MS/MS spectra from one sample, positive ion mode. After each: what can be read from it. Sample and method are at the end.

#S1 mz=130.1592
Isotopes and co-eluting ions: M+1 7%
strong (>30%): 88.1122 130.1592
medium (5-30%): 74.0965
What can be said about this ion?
Composition C8H20N+; not identified further. Estimated probability 1.00. Retention time: 6.2 min. CE 30.

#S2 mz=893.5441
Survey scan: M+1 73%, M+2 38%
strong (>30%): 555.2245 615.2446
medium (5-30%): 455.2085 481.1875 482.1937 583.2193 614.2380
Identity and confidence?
Unassigned. Retention time: 6.2 min. CE 30.

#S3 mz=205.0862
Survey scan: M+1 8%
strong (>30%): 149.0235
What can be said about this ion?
Composition C12H13O3+; not identified further. Estimated probability 0.98. Retention time: 6.2 min. CE 30.

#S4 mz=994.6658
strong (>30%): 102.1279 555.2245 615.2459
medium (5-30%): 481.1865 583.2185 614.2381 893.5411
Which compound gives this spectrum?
Unknown. Retention time: 6.2 min. CE 30.

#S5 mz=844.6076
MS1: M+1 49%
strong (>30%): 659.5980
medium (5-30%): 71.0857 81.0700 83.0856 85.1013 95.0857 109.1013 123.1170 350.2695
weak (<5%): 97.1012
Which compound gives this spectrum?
Lipid: PS 40:2 (C46H86NO10P, [M+H]+). Retention time: 6.2 min. CE 30.

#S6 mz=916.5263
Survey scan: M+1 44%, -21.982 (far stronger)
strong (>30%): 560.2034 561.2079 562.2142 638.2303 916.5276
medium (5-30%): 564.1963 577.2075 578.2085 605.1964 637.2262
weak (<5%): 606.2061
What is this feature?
No annotation. Retention time: 6.2 min. CE 30.

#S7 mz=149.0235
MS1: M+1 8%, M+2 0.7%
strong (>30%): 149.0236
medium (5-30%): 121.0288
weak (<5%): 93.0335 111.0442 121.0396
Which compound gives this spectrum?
Composition C8H5O3+; not identified further. Estimated probability 1.00. Retention time: 6.2 min. CE 30.

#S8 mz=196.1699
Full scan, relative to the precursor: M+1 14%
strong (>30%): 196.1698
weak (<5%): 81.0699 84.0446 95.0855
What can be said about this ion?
Fragments: 95.0855 C7H11+, 84.0446 C4H6NO+, 81.0699 C6H9+. Composition C12H22NO+; not identified further. Estimated probability 1.00. Retention time: 6.2 min. CE 30.

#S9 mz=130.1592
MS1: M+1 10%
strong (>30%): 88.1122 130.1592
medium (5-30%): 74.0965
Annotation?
Fragment formulas: 88.1122 C5H14N+, 74.0965 C4H12N+. Composition C8H20N+; not identified further. Estimated probability 1.00. Retention time: 6.2 min. CE 30.

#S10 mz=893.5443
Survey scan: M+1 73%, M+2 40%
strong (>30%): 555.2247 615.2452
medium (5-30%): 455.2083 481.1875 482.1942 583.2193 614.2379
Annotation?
Unknown. Retention time: 6.2 min. CE 30.

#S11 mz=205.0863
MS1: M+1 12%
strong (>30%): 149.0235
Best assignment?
Composition C12H13O3+; not identified further. Estimated probability 0.99. Retention time: 6.3 min. CE 30.

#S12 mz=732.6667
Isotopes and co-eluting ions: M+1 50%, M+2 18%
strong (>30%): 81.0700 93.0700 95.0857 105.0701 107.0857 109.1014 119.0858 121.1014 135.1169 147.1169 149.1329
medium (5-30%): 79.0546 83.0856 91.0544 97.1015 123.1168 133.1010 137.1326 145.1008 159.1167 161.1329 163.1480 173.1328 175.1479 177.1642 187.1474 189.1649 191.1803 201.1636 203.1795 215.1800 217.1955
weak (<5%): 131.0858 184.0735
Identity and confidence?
Peaks explained: 121.1014 C9H13+, 109.1014 C8H13+, 95.0857 C7H11+, 81.0700 C6H9+. Likely formula C50H82O2 ([M+NH4]+, ion C50H86NO2+). Estimated probability 0.76. Retention time: 6.3 min. CE 30.

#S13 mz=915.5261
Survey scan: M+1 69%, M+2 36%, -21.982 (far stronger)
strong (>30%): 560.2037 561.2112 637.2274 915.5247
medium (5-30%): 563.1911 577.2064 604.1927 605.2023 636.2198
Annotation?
No annotation. Retention time: 6.3 min. CE 30.

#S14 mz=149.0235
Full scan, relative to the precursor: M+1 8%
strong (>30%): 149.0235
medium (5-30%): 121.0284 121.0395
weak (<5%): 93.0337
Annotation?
Fragment formulas: 121.0284 C7H5O2+, 93.0337 C6H5O+. Composition C8H5O3+; not identified further. Estimated probability 1.00. Retention time: 6.3 min. CE 30.

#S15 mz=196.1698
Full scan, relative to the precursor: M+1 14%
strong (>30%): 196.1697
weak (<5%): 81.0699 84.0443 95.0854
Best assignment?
Main product ions: 84.0443 C4H6NO+, 81.0699 C6H9+. Composition C12H22NO+; not identified further. Estimated probability 1.00. Retention time: 6.3 min. CE 30.

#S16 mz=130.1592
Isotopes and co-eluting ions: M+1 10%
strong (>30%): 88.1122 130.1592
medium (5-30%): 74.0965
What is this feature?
Main product ions: 88.1122 C5H14N+, 74.0965 C4H12N+. Composition C8H20N+; not identified further. Estimated probability 1.00. Retention time: 6.3 min. CE 30.

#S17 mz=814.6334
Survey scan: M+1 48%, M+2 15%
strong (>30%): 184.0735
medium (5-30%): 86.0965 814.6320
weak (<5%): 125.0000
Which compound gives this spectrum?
Assigned ions: 184.0735 C5H15NO4P+, 125.0000 C2H6O4P+, 86.0965 C5H12N+. Likely formula C46H88NO8P ([M+H]+, ion C46H89NO8P+). Estimated probability 0.97. Retention time: 6.3 min. CE 30.

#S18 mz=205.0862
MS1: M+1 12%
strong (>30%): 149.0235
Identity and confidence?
Composition C12H13O3+; not identified further. Estimated probability 0.96. Retention time: 6.3 min. CE 30.

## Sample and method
Source: Arabidopsis thaliana
MS platform: Thermo Q Exactive HF hybrid Orbitrap
This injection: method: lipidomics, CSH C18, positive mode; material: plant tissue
Study: Arabidopsis Nit1 knockout metabolomics
